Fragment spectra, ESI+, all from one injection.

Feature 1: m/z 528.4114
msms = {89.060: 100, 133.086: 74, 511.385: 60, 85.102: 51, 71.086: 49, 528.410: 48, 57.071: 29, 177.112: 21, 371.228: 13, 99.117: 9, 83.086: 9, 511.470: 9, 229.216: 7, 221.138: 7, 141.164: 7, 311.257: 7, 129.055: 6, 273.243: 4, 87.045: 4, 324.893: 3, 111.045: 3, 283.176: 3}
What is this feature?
Ion C26H58NO9+, likely [M+NH4]+ of C26H54O9; structure open. Class: Organooxygen compounds. Estimated probability 0.98. Observed at 26.9 min.
Candidates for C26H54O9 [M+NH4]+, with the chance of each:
CCCCCCCCCCOCCOCCOCCOCCOCCOCCOCCOCCO, p=51%
none of these, p=49%
Peak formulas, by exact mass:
57.071 C4H9+
71.086 C5H11+
83.086 C6H11+
85.102 C6H13+
89.060 C4H9O2+
99.117 C7H15+
129.055 C6H9O3+
133.086 C6H13O3+
141.164 C10H21+
177.112 C8H17O4+
221.138 C10H21O5+
229.216 C14H29O2+
371.228 C16H35O9+
511.385 C26H55O9+ loss of NH3
528.410 precursor

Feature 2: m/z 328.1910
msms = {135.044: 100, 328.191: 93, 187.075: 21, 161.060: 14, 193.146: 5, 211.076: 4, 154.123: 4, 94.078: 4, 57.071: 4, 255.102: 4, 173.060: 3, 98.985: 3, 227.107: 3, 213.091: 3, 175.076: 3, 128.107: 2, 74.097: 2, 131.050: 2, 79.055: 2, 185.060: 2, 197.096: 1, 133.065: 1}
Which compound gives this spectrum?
The ion is C20H26NO3+. Class: Benzodioxoles. Estimated probability 1.00. Observed at 27.5 min.
Peak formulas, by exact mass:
135.044 C8H7O2+
161.060 C10H9O2+
187.075 C12H11O2+
211.076 C14H11O2+
328.191 precursor

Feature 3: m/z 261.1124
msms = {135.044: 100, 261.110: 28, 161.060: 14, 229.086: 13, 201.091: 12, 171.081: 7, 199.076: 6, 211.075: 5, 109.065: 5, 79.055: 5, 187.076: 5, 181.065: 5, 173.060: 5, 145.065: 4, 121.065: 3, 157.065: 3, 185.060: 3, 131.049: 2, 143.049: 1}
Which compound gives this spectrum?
Ion C15H17O4+, likely [M+H]+ of C15H16O4; structure open. Class: Benzodioxoles. Estimated probability 0.82. Observed at 26.8 min.
Candidates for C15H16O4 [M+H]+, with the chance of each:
methyl 7-(1,3-benzodioxol-5-yl)hepta-2,4-dienoate, COC(=O)C=CC=CCCc1ccc2c(c1)OCO2, p=47%
none of these, p=53%
Peak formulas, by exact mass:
79.055 C6H7+
109.065 C7H9O+
135.044 C8H7O2+
145.065 C10H9O+
161.060 C10H9O2+
171.081 C12H11O+ loss of C3H6O3
173.060 C11H9O2+ loss of C4H8O2
181.065 C13H9O+ loss of C2H8O3
187.076 C12H11O2+ loss of C3H6O2
199.076 C13H11O2+ loss of C2H6O2
201.091 C13H13O2+ loss of C2H4O2
211.075 C14H11O2+ loss of CH6O2
229.086 C14H13O3+ loss of CH4O
261.110 precursor

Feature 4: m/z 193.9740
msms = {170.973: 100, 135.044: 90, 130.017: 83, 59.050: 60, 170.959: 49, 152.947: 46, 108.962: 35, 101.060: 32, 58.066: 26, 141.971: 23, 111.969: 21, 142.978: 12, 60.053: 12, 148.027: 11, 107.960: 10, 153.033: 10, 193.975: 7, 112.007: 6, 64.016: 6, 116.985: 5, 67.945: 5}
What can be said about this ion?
Unassigned. Observed at 26.7 min.

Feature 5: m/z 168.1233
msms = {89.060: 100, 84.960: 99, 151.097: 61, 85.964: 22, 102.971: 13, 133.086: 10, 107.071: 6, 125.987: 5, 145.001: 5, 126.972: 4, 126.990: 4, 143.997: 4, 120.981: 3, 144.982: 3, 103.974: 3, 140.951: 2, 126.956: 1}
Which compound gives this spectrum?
Ion C6H18NO4+, likely [M+NH4]+ of C6H14O4; structure open. Estimated probability 1.00. Observed at 26.4 min.
Candidates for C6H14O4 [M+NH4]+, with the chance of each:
Triethylene glycol, OCCOCCOCCO, p=53%
none of these, p=47%
Peak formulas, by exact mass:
89.060 C4H9O2+ loss of C2H9NO2
107.071 C4H11O3+ loss of C2H7NO
133.086 C6H13O3+ loss of H2O + NH3
151.097 C6H15O4+ loss of NH3

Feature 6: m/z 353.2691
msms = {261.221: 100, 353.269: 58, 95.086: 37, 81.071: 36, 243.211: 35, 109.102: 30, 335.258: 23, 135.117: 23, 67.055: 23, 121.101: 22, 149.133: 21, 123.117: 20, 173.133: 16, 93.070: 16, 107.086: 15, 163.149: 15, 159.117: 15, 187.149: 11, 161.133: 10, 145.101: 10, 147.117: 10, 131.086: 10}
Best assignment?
The ion is C21H37O4+. Class: Fatty Acyls. Estimated probability 1.00. Observed at 26.9 min.
Peak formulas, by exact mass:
67.055 C5H7+
81.071 C6H9+
93.070 C7H9+
95.086 C7H11+
107.086 C8H11+
109.102 C8H13+
121.101 C9H13+
123.117 C9H15+
131.086 C10H11+
135.117 C10H15+
145.101 C11H13+
147.117 C11H15+
149.133 C11H17+
159.117 C12H15+
161.133 C12H17+
163.149 C12H19+
173.133 C13H17+
187.149 C14H19+
243.211 C18H27+
261.221 C18H29O+ loss of C3H8O3
335.258 C21H35O3+ loss of H2O
353.269 precursor

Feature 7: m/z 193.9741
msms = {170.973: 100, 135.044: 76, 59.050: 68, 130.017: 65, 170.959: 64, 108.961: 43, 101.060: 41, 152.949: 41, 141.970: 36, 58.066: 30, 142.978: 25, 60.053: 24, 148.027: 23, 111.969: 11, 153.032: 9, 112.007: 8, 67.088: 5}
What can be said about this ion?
Not annotated. Observed at 26.4 min.

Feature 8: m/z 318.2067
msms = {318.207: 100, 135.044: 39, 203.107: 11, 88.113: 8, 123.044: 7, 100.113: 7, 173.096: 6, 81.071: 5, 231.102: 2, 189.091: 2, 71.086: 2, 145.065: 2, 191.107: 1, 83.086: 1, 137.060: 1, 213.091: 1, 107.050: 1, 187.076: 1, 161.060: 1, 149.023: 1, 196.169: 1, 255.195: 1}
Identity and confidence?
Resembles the [M+H]+ spectrum of piperettine (O=C(CCCCC=Cc1ccc2c(c1)OCO2)N1CCCCC1, m/z 316.1907); the precursor differs by +H2. Likely C19H27NO3, observed as [M+H]+. Treat the relationship as a lead only. Observed at 27.6 min.
Peak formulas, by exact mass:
81.071 C6H9+
83.086 C6H11+
88.113 C5H14N+
100.113 C6H14N+
135.044 C8H7O2+
137.060 C8H9O2+
145.065 C10H9O+
173.096 C12H13O+
187.076 C12H11O2+
189.091 C12H13O2+
191.107 C12H15O2+
196.169 C12H22NO+
203.107 C13H15O2+
231.102 C14H15O3+ loss of C5H13N
318.207 precursor

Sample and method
Organism: Piper auritum
Acquired on: Q Exactive
Material: stem
Data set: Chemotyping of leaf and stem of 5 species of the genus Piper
Tags: piper
Accession: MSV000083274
